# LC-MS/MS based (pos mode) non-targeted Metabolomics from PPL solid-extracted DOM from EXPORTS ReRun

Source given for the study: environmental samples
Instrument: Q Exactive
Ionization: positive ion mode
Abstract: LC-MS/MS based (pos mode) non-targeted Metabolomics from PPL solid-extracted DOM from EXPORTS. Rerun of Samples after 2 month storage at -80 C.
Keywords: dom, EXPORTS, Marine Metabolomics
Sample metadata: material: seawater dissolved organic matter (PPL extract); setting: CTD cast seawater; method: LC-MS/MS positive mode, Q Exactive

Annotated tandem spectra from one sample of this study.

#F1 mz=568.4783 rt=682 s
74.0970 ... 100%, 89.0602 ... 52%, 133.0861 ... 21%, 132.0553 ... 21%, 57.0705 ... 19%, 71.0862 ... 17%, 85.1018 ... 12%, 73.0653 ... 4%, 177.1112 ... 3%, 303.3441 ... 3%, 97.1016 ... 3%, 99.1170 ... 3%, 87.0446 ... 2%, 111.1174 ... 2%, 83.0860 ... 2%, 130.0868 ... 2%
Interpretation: Composition C30H66NO8+; not identified further. Class: Organooxygen compounds. Confidence 0.96.
Fragment ions: m/z 57.0705 C4H9+; m/z 71.0862 C5H11+; m/z 85.1018 C6H13+

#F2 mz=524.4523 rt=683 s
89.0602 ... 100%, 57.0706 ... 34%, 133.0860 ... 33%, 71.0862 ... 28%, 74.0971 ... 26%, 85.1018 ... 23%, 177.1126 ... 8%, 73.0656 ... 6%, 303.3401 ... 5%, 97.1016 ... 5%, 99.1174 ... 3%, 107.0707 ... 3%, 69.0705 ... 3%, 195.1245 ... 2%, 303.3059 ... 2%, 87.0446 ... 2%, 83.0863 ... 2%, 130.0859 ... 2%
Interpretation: Composition C28H62NO7+; not identified further. Class: Organooxygen compounds. Confidence 0.99.
Fragment ions: m/z 57.0706 C4H9+; m/z 71.0862 C5H11+; m/z 73.0656 C4H9O+; m/z 85.1018 C6H13+; m/z 97.1016 C7H13+

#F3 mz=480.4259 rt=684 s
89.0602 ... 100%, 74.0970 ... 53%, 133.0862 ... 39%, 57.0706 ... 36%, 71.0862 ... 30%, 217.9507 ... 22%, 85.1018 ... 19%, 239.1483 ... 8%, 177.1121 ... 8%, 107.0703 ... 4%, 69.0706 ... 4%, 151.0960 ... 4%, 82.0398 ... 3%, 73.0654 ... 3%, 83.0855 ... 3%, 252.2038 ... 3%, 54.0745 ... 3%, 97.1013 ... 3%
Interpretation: Composition C26H58NO6+; not identified further. Class: Organooxygen compounds. Confidence 0.98.
Fragment ions: m/z 57.0706 C4H9+; m/z 71.0862 C5H11+; m/z 85.1018 C6H13+

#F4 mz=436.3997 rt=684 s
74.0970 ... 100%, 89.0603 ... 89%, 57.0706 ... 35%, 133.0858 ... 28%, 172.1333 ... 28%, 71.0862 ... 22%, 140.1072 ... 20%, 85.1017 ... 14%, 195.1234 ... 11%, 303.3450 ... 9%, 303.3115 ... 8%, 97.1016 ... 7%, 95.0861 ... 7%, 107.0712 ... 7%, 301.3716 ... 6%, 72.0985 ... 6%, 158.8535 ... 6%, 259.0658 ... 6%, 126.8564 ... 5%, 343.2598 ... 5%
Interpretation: Composition C24H54NO5+; not identified further. Class: Organooxygen compounds. Confidence 0.99.
Fragment ions: m/z 57.0706 C4H9+; m/z 71.0862 C5H11+; m/z 85.1017 C6H13+; m/z 95.0861 C7H11+; m/z 97.1016 C7H13+; m/z 107.0712 C4H11O3+; m/z 172.1333 C9H18NO2+; m/z 195.1234 C8H19O5+

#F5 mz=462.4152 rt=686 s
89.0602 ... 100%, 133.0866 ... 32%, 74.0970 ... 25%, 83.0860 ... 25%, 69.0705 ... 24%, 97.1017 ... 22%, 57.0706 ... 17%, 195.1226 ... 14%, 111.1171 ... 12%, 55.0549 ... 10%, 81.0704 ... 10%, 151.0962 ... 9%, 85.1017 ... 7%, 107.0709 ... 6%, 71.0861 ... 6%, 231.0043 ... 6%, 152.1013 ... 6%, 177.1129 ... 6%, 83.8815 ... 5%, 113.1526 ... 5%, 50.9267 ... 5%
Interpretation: Composition C26H56NO5+; not identified further. Class: Organooxygen compounds. Confidence 0.95.
Fragment ions: m/z 55.0549 C4H7+; m/z 57.0706 C4H9+; m/z 69.0705 C5H9+; m/z 71.0861 C5H11+; m/z 81.0704 C6H9+; m/z 83.0860 C6H11+; m/z 85.1017 C6H13+; m/z 97.1017 C7H13+; m/z 107.0709 C4H11O3+; m/z 111.1171 C8H15+; m/z 151.0962 C6H15O4+; m/z 195.1226 C8H19O5+

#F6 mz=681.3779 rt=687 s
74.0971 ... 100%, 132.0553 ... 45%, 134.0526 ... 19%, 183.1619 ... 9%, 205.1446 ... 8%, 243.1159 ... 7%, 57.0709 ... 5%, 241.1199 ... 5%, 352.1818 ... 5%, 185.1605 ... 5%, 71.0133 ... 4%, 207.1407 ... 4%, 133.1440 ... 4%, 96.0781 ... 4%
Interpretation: Not annotated.

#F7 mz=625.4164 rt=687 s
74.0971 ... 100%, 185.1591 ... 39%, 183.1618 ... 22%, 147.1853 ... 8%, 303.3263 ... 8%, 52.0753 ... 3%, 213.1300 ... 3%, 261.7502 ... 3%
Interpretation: No annotation.

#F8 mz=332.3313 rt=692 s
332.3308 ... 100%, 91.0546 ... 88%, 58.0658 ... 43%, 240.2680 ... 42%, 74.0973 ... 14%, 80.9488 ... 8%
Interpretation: [M]+ of C23H42N: Benzyl-dimethyl-tetradecylammonium, CCCCCCCCCCCCCC[N+](C)(C)Cc1ccccc1, or an isomer much like it. Class: Benzene and substituted derivatives. Confidence 0.95.
Structure candidates for C23H42N [M]+, most likely first: Benzyl-dimethyl-tetradecylammonium, CCCCCCCCCCCCCC[N+](C)(C)Cc1ccccc1 0.48; none of these 0.52
Fragment ions: m/z 58.0658 C3H8N+; m/z 74.0973 C4H12N+; m/z 91.0546 C7H7+; m/z 332.3308 C23H42N+ precursor

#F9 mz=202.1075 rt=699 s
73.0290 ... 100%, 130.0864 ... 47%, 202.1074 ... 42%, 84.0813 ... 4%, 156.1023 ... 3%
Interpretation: Composition C9H16NO4+; not identified further. Class: Carboxylic acids and derivatives. Confidence 0.99.
Fragment ions: m/z 73.0290 C3H5O2+; m/z 130.0864 C6H12NO2+; m/z 202.1074 C9H16NO4+ precursor

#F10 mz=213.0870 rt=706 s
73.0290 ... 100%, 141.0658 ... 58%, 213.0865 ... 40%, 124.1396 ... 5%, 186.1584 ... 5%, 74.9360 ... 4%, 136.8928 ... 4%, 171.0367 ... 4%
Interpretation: C9H13N2O4+; most likely C9H12N2O4 as [M+H]+. No structure assigned. Confidence 0.91.
Fragment ions: m/z 73.0290 C3H5O2+; m/z 141.0658 C6H9N2O2+; m/z 213.0865 C9H13N2O4+ precursor

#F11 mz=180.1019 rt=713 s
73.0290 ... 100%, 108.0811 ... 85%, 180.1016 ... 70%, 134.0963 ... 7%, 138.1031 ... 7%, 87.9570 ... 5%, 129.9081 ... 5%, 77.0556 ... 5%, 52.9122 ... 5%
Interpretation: Composition C10H14NO2+; not identified further. Confidence 1.00.
Structure candidates for C10H13NO2 [M+H]+, most likely first: 3-hydroxy-N-(4-methylphenyl)propanamide, Cc1ccc(NC(=O)CCO)cc1 0.07; 5-(3-hydroxypropionyl)-2,3-dihydro-1H-pyrrolizine, O=C(CCO)c1ccc2n1CCC2 0.03; none of these 0.90
Fragment ions: m/z 73.0290 C3H5O2+; m/z 108.0811 C7H10N+; m/z 134.0963 C9H12N+; m/z 180.1016 C10H14NO2+ precursor

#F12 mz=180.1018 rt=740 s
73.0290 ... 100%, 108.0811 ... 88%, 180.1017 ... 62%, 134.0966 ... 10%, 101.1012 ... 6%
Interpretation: Composition C10H14NO2+; not identified further. Confidence 1.00.
Structure candidates for C10H13NO2 [M+H]+, most likely first: 3-hydroxy-N-(4-methylphenyl)propanamide, Cc1ccc(NC(=O)CCO)cc1 0.07; 5-(3-hydroxypropionyl)-2,3-dihydro-1H-pyrrolizine, O=C(CCO)c1ccc2n1CCC2 0.03; none of these 0.90
Fragment ions: m/z 73.0290 C3H5O2+; m/z 108.0811 C7H10N+; m/z 134.0966 C9H12N+; m/z 180.1017 C10H14NO2+ precursor

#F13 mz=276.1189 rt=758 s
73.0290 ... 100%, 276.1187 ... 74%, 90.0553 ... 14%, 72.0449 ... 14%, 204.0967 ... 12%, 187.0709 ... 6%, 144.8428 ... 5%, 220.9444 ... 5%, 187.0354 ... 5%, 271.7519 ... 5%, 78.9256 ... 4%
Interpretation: Composition C10H18N3O6+; not identified further. Confidence 0.96.
Fragment ions: m/z 72.0449 C3H6NO+; m/z 73.0290 C3H5O2+; m/z 90.0553 C3H8NO2+; m/z 187.0354 C6H7N2O5+; m/z 187.0709 C7H11N2O4+; m/z 276.1187 C10H18N3O6+ precursor

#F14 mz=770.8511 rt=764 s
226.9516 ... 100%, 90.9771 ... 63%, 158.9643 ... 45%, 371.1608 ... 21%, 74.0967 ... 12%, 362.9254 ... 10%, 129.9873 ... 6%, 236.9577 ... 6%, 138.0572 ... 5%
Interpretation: Unassigned.

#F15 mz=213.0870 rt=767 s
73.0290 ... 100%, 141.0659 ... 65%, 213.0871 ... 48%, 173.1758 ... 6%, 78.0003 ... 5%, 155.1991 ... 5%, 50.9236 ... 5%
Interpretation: C9H13N2O4+; most likely C9H12N2O4 as [M+H]+. No structure assigned. Confidence 0.92.
Fragment ions: m/z 73.0290 C3H5O2+; m/z 141.0659 C6H9N2O2+; m/z 213.0871 C9H13N2O4+ precursor

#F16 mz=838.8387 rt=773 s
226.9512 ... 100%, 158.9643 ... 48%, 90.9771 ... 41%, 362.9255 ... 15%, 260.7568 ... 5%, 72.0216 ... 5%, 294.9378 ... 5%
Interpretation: Not annotated.

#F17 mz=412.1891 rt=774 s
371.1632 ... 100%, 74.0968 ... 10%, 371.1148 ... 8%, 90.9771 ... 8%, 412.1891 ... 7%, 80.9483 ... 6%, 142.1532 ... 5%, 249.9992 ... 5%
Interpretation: Unknown.

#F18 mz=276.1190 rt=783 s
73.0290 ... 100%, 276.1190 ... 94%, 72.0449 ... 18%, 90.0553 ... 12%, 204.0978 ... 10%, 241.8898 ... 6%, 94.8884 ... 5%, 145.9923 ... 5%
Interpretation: Composition C10H18N3O6+; not identified further. Confidence 0.96.
Fragment ions: m/z 72.0449 C3H6NO+; m/z 73.0290 C3H5O2+; m/z 90.0553 C3H8NO2+; m/z 204.0978 C7H14N3O4+; m/z 276.1190 C10H18N3O6+ precursor

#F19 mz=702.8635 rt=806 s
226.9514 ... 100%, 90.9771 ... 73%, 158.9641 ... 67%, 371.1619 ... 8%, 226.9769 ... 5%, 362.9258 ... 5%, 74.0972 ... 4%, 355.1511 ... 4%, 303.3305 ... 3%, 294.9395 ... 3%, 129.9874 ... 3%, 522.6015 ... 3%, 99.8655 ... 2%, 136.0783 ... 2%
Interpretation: Unassigned.

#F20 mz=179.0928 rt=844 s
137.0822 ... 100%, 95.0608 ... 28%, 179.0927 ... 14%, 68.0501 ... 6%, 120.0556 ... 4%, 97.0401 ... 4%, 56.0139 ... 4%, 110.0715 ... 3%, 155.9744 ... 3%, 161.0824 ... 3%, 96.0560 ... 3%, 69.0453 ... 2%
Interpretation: Composition C8H11N4O+; not identified further. Confidence 1.00.
Fragment ions: m/z 68.0501 C4H6N+; m/z 95.0608 C5H7N2+; m/z 97.0401 C4H5N2O+; m/z 120.0556 C6H6N3+; m/z 137.0822 C6H9N4+; m/z 179.0927 C8H11N4O+ precursor
